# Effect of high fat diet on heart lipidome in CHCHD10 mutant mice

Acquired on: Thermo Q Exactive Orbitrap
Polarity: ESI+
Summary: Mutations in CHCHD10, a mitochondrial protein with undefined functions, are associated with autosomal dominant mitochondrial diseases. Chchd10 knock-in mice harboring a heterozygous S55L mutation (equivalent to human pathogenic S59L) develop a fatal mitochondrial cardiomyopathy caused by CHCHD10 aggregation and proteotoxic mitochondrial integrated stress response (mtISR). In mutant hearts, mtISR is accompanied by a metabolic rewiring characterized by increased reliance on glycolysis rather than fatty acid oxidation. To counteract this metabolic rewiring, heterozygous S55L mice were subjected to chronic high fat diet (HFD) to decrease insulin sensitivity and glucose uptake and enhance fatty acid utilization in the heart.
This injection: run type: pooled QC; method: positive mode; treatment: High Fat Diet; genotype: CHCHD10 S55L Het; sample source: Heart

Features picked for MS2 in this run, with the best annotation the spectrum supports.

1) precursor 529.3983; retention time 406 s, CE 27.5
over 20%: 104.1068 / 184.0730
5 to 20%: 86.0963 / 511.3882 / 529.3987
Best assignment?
Level 4: C32H53N2O4+.

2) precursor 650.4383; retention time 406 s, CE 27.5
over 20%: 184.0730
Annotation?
Ion C33H65NO9P+, likely [M+H]+ of C33H64NO9P; structure open. Class: Glycerophospholipids. (p = 0.91)

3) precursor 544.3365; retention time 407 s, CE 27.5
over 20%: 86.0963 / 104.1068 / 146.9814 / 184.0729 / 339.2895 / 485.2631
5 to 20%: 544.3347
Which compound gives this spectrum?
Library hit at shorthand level: LPC 18:1 | C26H52NO7P | [M+Na]+. The chain is known only by its carbons and double bonds. Class: lysophosphatidylcholine.

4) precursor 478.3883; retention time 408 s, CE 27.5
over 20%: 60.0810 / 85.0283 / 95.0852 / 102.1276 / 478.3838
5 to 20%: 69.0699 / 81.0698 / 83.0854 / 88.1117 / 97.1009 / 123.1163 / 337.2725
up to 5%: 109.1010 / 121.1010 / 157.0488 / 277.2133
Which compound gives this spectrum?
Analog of CAR 18:2; mass difference +54.0470, +C4H6. Ion C29H52NO4+, neutral C29H51NO4. The scaffold is a hypothesis.

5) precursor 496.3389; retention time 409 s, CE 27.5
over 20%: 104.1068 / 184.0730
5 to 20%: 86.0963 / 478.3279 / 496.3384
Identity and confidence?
Lipid: LPC 16:0 (C24H50NO7P, [M+H]+).

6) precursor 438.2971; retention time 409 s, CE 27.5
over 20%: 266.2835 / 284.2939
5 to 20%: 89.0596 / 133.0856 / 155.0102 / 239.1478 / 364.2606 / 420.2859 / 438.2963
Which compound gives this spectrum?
Lipid LPE O-16:1 (C21H44NO6P, [M+H]+), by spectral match. Compound class: ether lysophosphatidylethanolamine.

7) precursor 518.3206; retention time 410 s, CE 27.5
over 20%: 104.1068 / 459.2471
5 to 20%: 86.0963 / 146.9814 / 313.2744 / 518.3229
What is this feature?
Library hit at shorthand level: LPC 16:0 | C24H50NO7P | [M+Na]+. Belongs to lysophosphatidylcholine.

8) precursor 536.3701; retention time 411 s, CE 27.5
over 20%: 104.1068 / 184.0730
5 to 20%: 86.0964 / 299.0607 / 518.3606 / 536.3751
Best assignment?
Lipid: LPC 19:1 (C27H54NO7P, [M+H]+).
